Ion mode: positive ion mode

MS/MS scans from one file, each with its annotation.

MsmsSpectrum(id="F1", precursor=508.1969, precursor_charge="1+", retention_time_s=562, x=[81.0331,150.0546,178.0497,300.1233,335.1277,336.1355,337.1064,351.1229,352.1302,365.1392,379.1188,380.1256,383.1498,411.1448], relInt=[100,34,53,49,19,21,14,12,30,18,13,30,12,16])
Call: Formula only (level 4): ion C28H30NO8+; adduct uncertain.
Assigned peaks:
- 411.1448 C26H21NO4+•
- 383.1498 C25H21NO3+•
- 380.1256 C22H20O6+•
- 379.1188 C25H17NO3+•
- 365.1392 C25H19NO2+•
- 352.1302 C21H20O5+•
- 351.1229 C21H19O5+
- 337.1064 C20H17O5+
- 336.1355 C21H20O4+•
- 335.1277 C21H19O4+
- 300.1233 C17H18NO4+
- 178.0497 C9H8NO3+
- 150.0546 C8H8NO2+
- 81.0331 C5H5O+

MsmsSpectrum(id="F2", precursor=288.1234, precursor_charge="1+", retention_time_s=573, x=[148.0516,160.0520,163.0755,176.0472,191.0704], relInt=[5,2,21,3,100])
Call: Composition C16H18NO4+; not identified further. Class: Cinnamic acids and derivatives. (p = 1.00).
Assigned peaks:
- 191.0704 C11H11O3+ (loss of C5H7NO)
- 163.0755 C10H11O2+

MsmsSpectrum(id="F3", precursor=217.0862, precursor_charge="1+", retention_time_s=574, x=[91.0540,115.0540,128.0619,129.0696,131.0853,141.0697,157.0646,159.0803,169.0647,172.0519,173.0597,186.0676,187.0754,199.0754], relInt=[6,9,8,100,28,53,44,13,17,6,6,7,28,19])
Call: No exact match. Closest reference: 1-[3-hydroxy-2-(2-hydroxypropan-2-yl)-2,3-dihydro-1-benzofuran-5-yl]ethanone, CC(=O)c1ccc2c(c1)C(O)C(C(C)(C)O)O2 ([M+H-H2O]+ 219.1016), shifted by -2.0157 (-H2). (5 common, 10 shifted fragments) That gives C13H13O3+. Treat the relationship as a lead only.
Assigned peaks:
- 199.0754 C13H11O2+ (loss of H2O)
- 187.0754 C12H11O2+ (loss of CH2O)
- 173.0597 C11H9O2+ (loss of C2H4O)
- 169.0647 C12H9O+ (loss of CH4O2)
- 159.0803 C11H11O+ (loss of C2H2O2)
- 157.0646 C11H9O+ (loss of C2H4O2)
- 141.0697 C11H9+ (loss of C2H4O3)
- 131.0853 C10H11+ (loss of C3H2O3)
- 129.0696 C10H9+ (loss of C3H4O3)
- 115.0540 C9H7+
- 91.0540 C7H7+

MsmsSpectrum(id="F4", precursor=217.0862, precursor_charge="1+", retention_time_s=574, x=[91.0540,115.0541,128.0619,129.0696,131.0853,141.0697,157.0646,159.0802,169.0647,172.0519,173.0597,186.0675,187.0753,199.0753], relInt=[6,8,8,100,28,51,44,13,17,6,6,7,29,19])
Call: Level 3: related to the [M+H-H2O]+ ion of 1-[3-hydroxy-2-(2-hydroxypropan-2-yl)-2,3-dihydro-1-benzofuran-5-yl]ethanone, CC(=O)c1ccc2c(c1)C(O)C(C(C)(C)O)O2, with -H2 (-2.0157 Da). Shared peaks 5, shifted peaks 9. Ion formula C13H13O3+. The link is tentative.
Assigned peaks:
- 199.0753 C13H11O2+ (loss of H2O)
- 187.0753 C12H11O2+ (loss of CH2O)
- 173.0597 C11H9O2+ (loss of C2H4O)
- 169.0647 C12H9O+ (loss of CH4O2)
- 159.0802 C11H11O+ (loss of C2H2O2)
- 157.0646 C11H9O+ (loss of C2H4O2)
- 141.0697 C11H9+ (loss of C2H4O3)
- 131.0853 C10H11+ (loss of C3H2O3)
- 129.0696 C10H9+ (loss of C3H4O3)
- 115.0541 C9H7+
- 91.0540 C7H7+

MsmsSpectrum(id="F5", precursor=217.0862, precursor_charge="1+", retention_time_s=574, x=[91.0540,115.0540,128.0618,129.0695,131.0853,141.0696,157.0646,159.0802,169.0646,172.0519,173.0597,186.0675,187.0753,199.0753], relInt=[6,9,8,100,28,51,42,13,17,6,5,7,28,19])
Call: Level 3: related to the [M+H-H2O]+ ion of 1-[3-hydroxy-2-(2-hydroxypropan-2-yl)-2,3-dihydro-1-benzofuran-5-yl]ethanone, CC(=O)c1ccc2c(c1)C(O)C(C(C)(C)O)O2, with -H2 (-2.0157 Da). 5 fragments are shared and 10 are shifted. That gives C13H13O3+. The link is tentative.
Assigned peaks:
- 199.0753 C13H11O2+ (loss of H2O)
- 187.0753 C12H11O2+ (loss of CH2O)
- 173.0597 C11H9O2+ (loss of C2H4O)
- 169.0646 C12H9O+ (loss of CH4O2)
- 159.0802 C11H11O+ (loss of C2H2O2)
- 157.0646 C11H9O+ (loss of C2H4O2)
- 141.0696 C11H9+ (loss of C2H4O3)
- 131.0853 C10H11+ (loss of C3H2O3)
- 129.0695 C10H9+ (loss of C3H4O3)
- 115.0540 C9H7+
- 91.0540 C7H7+
